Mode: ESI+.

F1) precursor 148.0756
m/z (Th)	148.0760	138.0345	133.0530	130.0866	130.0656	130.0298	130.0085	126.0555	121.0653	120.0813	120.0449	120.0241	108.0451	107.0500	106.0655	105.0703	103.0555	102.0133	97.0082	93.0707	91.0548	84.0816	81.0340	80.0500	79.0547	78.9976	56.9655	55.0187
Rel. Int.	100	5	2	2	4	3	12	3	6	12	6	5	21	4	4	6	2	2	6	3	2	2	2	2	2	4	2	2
assignment	C9H10NO+ (precursor)	-	-	-	C9H8N+	-	-	-	C8H9O+	C8H10N+	C7H6NO+	-	C6H6NO+	C7H7O+	C7H8N+	C8H9+	C8H7+	-	-	C7H9+	C7H7+	-	C5H5O+	C5H6N+	C6H7+	-	-	C3H3O+
Interpretation: Composition C9H10NO+; not identified further. Confidence 0.99. Retention 1.1 min.

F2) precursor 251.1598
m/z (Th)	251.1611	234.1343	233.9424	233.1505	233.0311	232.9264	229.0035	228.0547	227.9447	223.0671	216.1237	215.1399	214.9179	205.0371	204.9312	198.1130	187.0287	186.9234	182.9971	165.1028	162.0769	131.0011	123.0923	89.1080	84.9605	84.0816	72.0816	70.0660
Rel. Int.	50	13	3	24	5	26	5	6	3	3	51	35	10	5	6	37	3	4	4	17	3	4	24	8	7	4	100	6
assignment	C10H23N2O5+ (precursor)	C10H20NO5+	-	C10H21N2O4+	-	-	-	-	-	-	C10H18NO4+	C10H19N2O3+	-	-	-	C10H16NO3+	-	-	-	C9H13N2O+	-	-	C7H11N2+	C4H13N2+	-	-	C4H10N+	C4H8N+
Interpretation: Ion C10H23N2O5+, likely [M+H]+ of C10H22N2O5; structure open. Class: Organooxygen compounds. Confidence 0.97. Retention 1.1 min.

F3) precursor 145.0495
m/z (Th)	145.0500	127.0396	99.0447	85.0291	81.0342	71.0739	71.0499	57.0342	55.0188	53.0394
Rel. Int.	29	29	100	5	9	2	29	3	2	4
assignment	C6H9O4+ (precursor)	C6H7O3+	C5H7O2+	C4H5O2+	C5H5O+	-	C4H7O+	-	-	C4H5+
Interpretation: Composition C6H9O4+; not identified further. Confidence 1.00. Retention 1.1 min.

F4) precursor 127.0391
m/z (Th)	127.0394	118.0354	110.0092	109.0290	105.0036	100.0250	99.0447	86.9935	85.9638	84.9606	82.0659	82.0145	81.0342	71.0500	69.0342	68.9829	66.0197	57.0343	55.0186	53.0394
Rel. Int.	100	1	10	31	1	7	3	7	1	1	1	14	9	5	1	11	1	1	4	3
assignment	C6H7O3+ (precursor)	-	-	C6H5O2+	-	-	C5H7O2+	-	-	-	-	-	C5H5O+	C4H7O+	-	-	-	-	C3H3O+	C4H5+
Interpretation: Composition C6H7O3+; not identified further. Confidence 1.00. Retention 1.1 min.

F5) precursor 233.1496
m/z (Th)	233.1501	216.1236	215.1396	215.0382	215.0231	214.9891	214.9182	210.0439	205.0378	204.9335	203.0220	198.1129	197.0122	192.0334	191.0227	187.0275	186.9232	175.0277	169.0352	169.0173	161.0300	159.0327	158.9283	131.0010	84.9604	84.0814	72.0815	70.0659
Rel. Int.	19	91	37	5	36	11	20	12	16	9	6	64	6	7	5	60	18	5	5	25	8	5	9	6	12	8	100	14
assignment	C10H21N2O4+ (precursor)	C10H18NO4+	C10H19N2O3+	-	-	-	-	-	-	-	-	C10H16NO3+	-	-	-	-	-	-	-	-	-	-	-	-	-	C5H10N+	C4H10N+	C4H8N+
Interpretation: Composition C10H21N2O4+; not identified further. Confidence 1.00. Retention 1.3 min.

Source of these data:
Source given for the study: cereal vinegar sediment (food)
Mass spectrometer: Q Exactive HF-X
Study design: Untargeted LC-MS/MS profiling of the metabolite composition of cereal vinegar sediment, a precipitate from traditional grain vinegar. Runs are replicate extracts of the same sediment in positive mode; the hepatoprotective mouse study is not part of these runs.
Extract: 80% methanol
Method: positive mode, HSS T3, Q Exactive HF-X
Material: cereal vinegar sediment
Project: LC-MS raw data for cereal vinegar sediments
Repository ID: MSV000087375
